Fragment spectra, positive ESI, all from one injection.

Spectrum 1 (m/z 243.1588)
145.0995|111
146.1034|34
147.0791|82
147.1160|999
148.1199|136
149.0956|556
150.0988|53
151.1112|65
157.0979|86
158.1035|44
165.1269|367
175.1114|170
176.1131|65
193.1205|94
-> C13H23O4+; most likely C13H22O4 as [M+H]+. No structure assigned. Elutes at 7.0 min.
Assigned peaks: 175.1114 C12H15O+ loss of CH8O3; 165.1269 C11H17O+ loss of C2H6O3; 151.1112 C10H15O+ loss of C3H8O3; 149.0956 C10H13O+ loss of C3H10O3; 147.1160 C11H15+ loss of C2H8O4; 147.0791 C10H11O+ loss of C3H12O3

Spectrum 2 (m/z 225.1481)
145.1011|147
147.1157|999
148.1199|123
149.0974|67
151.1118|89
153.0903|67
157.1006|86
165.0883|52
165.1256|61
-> Composition C13H21O3+; not identified further. Elutes at 7.1 min.
Possible structures (probability): CC(=O)OCC12CC=C(C)C(C1)C(C)OC2 as [M+H]+ 0.12; CC(=O)OC1CCC2(C)CCCC(O)C2(O)C1 as [M+H-H2O]+ 0.05; other 0.83
Assigned peaks: 157.1006 C12H13+ loss of CH8O3; 153.0903 C9H13O2+ loss of C4H8O; 151.1118 C10H15O+ loss of C3H6O2; 147.1157 C11H15+ loss of C2H6O3; 145.1011 C11H13+ loss of C2H8O3

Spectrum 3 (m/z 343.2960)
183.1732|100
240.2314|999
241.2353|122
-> Composition C19H39N2O3+; not identified further. Class: Carboxylic acids and derivatives. Elutes at 7.3 min.
Assigned peaks: 240.2314 C15H30NO+ loss of C4H9NO2; 183.1732 C12H23O+ loss of C7H16N2O2

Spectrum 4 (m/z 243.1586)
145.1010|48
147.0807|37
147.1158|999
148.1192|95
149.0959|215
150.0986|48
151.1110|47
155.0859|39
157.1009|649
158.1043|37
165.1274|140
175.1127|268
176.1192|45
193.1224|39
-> C13H23O4+; most likely C13H22O4 as [M+H]+. No structure assigned. Elutes at 7.5 min.
Assigned peaks: 165.1274 C11H17O+ loss of C2H6O3; 157.1009 C12H13+ loss of CH10O4; 151.1110 C10H15O+ loss of C3H8O3; 149.0959 C10H13O+ loss of C3H10O3; 147.1158 C11H15+ loss of C2H8O4; 145.1010 C11H13+ loss of C2H10O4

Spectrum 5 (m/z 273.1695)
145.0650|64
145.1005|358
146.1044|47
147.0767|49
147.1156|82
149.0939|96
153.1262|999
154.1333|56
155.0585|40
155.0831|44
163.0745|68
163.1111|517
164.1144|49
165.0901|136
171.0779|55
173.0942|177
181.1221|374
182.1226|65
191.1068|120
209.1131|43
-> C14H25O5+; most likely C14H24O5 as [M+H]+. No structure assigned. Elutes at 7.8 min.
Assigned peaks: 191.1068 C12H15O2+ loss of C2H10O3; 181.1221 C11H17O2+ loss of C3H8O3; 163.1111 C11H15O+ loss of C3H10O4; 153.1262 C10H17O+ loss of C4H8O4; 147.1156 C11H15+ loss of C3H10O5; 145.1005 C11H13+ loss of C3H12O5; 145.0650 C10H9O+ loss of C4H16O4

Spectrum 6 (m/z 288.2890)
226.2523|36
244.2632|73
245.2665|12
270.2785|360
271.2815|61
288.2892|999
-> Composition C17H38NO2+; not identified further. Elutes at 7.9 min.
Possible structures for C17H37NO2 [M+H]+ (probability): 1-[1-hydroxyethyl(tridecyl)amino]ethanol, CCCCCCCCCCCCCN(C(C)O)C(C)O 0.34; other 0.66
Assigned peaks: 288.2892 precursor; 270.2785 C17H36NO+ loss of H2O; 244.2632 C15H34NO+ loss of C2H4O; 226.2523 C15H32N+ loss of C2H6O2

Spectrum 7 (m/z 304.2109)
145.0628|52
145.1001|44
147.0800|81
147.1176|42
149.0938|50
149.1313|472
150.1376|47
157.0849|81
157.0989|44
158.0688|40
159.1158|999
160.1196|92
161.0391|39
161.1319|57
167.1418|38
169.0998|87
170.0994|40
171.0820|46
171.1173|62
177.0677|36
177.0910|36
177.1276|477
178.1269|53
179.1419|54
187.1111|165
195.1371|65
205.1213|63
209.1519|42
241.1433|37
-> C15H30NO5+; most likely C15H26O5 as [M+NH4]+. No structure assigned. Elutes at 8.0 min.
Assigned peaks: 209.1519 C13H21O2+ loss of C2H9NO3; 205.1213 C13H17O2+ loss of C2H13NO3; 195.1371 C12H19O2+ loss of C3H11NO3; 187.1111 C13H15O+ loss of C2H15NO4; 179.1419 C12H19O+ loss of C3H11NO4; 177.1276 C12H17O+ loss of C3H13NO4; 161.1319 C12H17+ loss of C3H13NO5; 159.1158 C12H15+ loss of C3H15NO5; 157.0849 C8H13O3+ loss of C7H17NO2; 149.1313 C11H17+ loss of C4H13NO5; 147.0800 C10H11O+ loss of C5H19NO4; 145.1001 C11H13+ loss of C4H17NO5

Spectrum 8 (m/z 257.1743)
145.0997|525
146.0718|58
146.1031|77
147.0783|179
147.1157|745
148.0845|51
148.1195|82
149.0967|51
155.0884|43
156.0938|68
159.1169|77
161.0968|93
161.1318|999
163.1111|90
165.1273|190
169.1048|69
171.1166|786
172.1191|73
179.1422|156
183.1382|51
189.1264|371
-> C14H25O4+; most likely C14H24O4 as [M+H]+. No structure assigned. Elutes at 8.3 min.
Assigned peaks: 189.1264 C13H17O+ loss of CH8O3; 183.1382 C11H19O2+ loss of C3H6O2; 179.1422 C12H19O+ loss of C2H6O3; 171.1166 C13H15+ loss of CH10O4; 165.1273 C11H17O+ loss of C3H8O3; 163.1111 C11H15O+ loss of C3H10O3; 161.1318 C12H17+ loss of C2H8O4; 159.1169 C12H15+ loss of C2H10O4; 147.1157 C11H15+ loss of C3H10O4

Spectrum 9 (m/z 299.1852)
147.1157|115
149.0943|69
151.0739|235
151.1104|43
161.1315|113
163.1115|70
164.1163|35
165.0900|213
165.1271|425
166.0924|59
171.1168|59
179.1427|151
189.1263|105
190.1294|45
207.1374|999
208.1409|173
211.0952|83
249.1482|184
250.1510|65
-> C16H27O5+; most likely C16H26O5 as [M+H]+. No structure assigned. Elutes at 8.3 min.
Possible structures for C16H26O5 [M+H]+ (probability): Artemether, COC1OC2OC3(C)CCC4C(C)CCC(C1C)C24OO3 0.30; CCCCC(OC)C1(O)C(C)=C(C)C(=O)C1CC(=O)OC 0.04; CCCCC1=CC2OC(C)(OC)C(C)(OC)OC2CC1=O 0.03; other 0.63
Assigned peaks: 249.1482 C15H21O3+ loss of CH6O2; 211.0952 C11H15O4+ loss of C5H12O; 207.1374 C13H19O2+ loss of C3H8O3; 189.1263 C13H17O+ loss of C3H10O4; 179.1427 C12H19O+ loss of C4H8O4; 171.1168 C13H15+ loss of C3H12O5; 165.1271 C11H17O+ loss of C5H10O4; 165.0900 C10H13O2+ loss of C6H14O3; 163.1115 C11H15O+ loss of C5H12O4; 161.1315 C12H17+ loss of C4H10O5; 151.1104 C10H15O+ loss of C6H12O4; 151.0739 C9H11O2+ loss of C7H16O3; 147.1157 C11H15+ loss of C5H12O5

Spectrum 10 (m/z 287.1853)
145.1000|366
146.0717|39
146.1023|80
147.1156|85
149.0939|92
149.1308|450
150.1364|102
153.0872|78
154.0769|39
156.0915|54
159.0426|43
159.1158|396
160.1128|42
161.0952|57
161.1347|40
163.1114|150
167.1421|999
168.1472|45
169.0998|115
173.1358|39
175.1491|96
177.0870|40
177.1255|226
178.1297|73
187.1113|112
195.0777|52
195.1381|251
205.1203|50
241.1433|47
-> Composition C15H27O5+; not identified further. Another ion of the same compound would help confirm this. Elutes at 8.4 min.
Assigned peaks: 241.1433 C13H21O4+ loss of C2H6O; 195.1381 C12H19O2+ loss of C3H8O3; 187.1113 C13H15O+ loss of C2H12O4; 169.0998 C13H13+ loss of C2H14O5; 167.1421 C11H19O+ loss of C4H8O4; 159.1158 C12H15+ loss of C3H12O5; 147.1156 C11H15+ loss of C4H12O5; 145.1000 C11H13+ loss of C4H14O5

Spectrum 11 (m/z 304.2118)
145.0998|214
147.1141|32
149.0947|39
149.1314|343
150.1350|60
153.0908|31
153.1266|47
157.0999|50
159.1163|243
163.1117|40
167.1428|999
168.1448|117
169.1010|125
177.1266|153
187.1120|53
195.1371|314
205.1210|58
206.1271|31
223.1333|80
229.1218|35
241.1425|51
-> C15H30NO5+; most likely C15H26O5 as [M+NH4]+. No structure assigned. Elutes at 8.4 min.
Assigned peaks: 241.1425 C13H21O4+ loss of C2H9NO; 205.1210 C13H17O2+ loss of C2H13NO3; 195.1371 C12H19O2+ loss of C3H11NO3; 187.1120 C13H15O+ loss of C2H15NO4; 177.1266 C12H17O+ loss of C3H13NO4; 167.1428 C11H19O+ loss of C4H11NO4; 159.1163 C12H15+ loss of C3H15NO5; 157.0999 C12H13+ loss of C3H17NO5; 153.1266 C10H17O+ loss of C5H13NO4; 149.1314 C11H17+ loss of C4H13NO5; 145.0998 C11H13+ loss of C4H17NO5

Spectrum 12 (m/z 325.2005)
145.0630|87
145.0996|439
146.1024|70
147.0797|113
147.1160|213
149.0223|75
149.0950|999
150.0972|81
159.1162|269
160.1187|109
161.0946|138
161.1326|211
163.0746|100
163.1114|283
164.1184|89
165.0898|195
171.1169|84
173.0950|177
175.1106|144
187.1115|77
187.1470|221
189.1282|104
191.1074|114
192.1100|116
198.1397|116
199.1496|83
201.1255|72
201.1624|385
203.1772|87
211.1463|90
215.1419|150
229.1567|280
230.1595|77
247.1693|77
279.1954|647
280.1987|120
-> C18H29O5+; most likely C18H28O5 as [M+H]+. No structure assigned. Elutes at 8.9 min.
Assigned peaks: 279.1954 C17H27O3+ loss of CH2O2; 247.1693 C16H23O2+ loss of C2H6O3; 215.1419 C15H19O+ loss of C3H10O4; 201.1624 C15H21+ loss of C3H8O5; 198.1397 C15H18+•; 187.1470 C14H19+ loss of C4H10O5; 175.1106 C12H15O+ loss of C6H14O4; 173.0950 C12H13O+ loss of C6H16O4; 171.1169 C13H15+ loss of C5H14O5; 165.0898 C10H13O2+ loss of C8H16O3; 163.1114 C11H15O+ loss of C7H14O4; 163.0746 C10H11O2+ loss of C8H18O3; 161.1326 C12H17+ loss of C6H12O5; 161.0946 C11H13O+ loss of C7H16O4; 159.1162 C12H15+ loss of C6H14O5; 149.0950 C10H13O+ loss of C8H16O4; 149.0223 C8H5O3+ loss of C10H24O2; 147.1160 C11H15+ loss of C7H14O5; 147.0797 C10H11O+ loss of C8H18O4

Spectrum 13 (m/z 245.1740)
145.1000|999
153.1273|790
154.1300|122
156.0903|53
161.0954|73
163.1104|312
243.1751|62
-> C13H25O4+; most likely C13H24O4 as [M+H]+. No structure assigned. Elutes at 9.1 min.
Possible structures for C13H24O4 [M+H]+ (probability): Brassylic acid, O=C(O)CCCCCCCCCCCC(=O)O 0.17; Dimethyl undecanedioate, COC(=O)CCCCCCCCCC(=O)OC 0.06; other 0.77
Assigned peaks: 163.1104 C11H15O+ loss of C2H10O3; 161.0954 C11H13O+ loss of C2H12O3; 153.1273 C10H17O+ loss of C3H8O3; 145.1000 C11H13+ loss of C2H12O4

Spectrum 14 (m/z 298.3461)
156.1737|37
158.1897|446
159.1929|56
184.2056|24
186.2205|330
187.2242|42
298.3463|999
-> Composition C20H44N+; not identified further. Class: Organonitrogen compounds. Elutes at 9.2 min.
Assigned peaks: 298.3463 precursor; 186.2205 C12H28N+ loss of C8H16; 184.2056 C12H26N+ loss of C8H18; 158.1897 C10H24N+ loss of C10H20; 156.1737 C10H22N+ loss of C10H22

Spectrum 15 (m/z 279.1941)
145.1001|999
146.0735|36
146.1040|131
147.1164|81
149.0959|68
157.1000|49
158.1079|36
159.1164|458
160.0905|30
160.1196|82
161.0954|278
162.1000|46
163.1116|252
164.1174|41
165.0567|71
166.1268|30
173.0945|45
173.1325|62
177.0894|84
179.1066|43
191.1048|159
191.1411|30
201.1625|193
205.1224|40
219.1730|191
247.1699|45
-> Composition C17H27O3+; not identified further. Elutes at 9.4 min.
Assigned peaks: 219.1730 C15H23O+ loss of C2H4O2; 201.1625 C15H21+ loss of C2H6O3; 179.1066 C11H15O2+ loss of C6H12O; 173.1325 C13H17+ loss of C4H10O3; 163.1116 C11H15O+ loss of C6H12O2; 161.0954 C11H13O+ loss of C6H14O2; 159.1164 C12H15+ loss of C5H12O3; 149.0959 C10H13O+ loss of C7H14O2; 147.1164 C11H15+ loss of C6H12O3; 145.1001 C11H13+ loss of C6H14O3

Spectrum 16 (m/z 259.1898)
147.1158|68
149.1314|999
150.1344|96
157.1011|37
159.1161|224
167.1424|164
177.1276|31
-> C14H27O4+; most likely C14H26O4 as [M+H]+. No structure assigned. Class: Fatty Acyls. Elutes at 9.5 min.
Assigned peaks: 167.1424 C11H19O+ loss of C3H8O3; 159.1161 C12H15+ loss of C2H12O4; 149.1314 C11H17+ loss of C3H10O4; 147.1158 C11H15+ loss of C3H12O4

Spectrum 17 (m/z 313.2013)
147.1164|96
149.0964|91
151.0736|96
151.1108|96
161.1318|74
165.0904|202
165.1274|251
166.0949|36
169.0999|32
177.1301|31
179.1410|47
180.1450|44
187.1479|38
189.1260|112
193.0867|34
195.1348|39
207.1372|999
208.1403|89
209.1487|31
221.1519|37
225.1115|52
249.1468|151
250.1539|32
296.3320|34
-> C17H29O5+; most likely C17H28O5 as [M+H]+. No structure assigned. Class: Prenol lipids. Elutes at 9.6 min.
Possible structures for C17H28O5 [M+H]+ (probability): Arteether, CCOC1OC2OC3(C)CCC4C(C)CCC(C1C)C24OO3 0.36; CCOC1CC2C(C)CCC3C(C)COC4OC1(C)OOC432 0.06; other 0.58
Assigned peaks: 249.1468 C15H21O3+ loss of C2H8O2; 225.1115 C12H17O4+ loss of C5H12O; 207.1372 C13H19O2+ loss of C4H10O3; 165.1274 C11H17O+ loss of C6H12O4; 165.0904 C10H13O2+ loss of C7H16O3; 161.1318 C12H17+ loss of C5H12O5; 151.1108 C10H15O+ loss of C7H14O4; 149.0964 C10H13O+ loss of C7H16O4; 147.1164 C11H15+ loss of C6H14O5

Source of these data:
Species: Synechococcus sp.
MS platform: maXis
Material: seawater DOM plus 5 ug algae extract (low algae proportion)
Extract: PPL solid phase extract in 50% methanol
Method: positive mode, MS2, maXis
Title: DOM LCMS Interlab Ring Trial - Lab 10
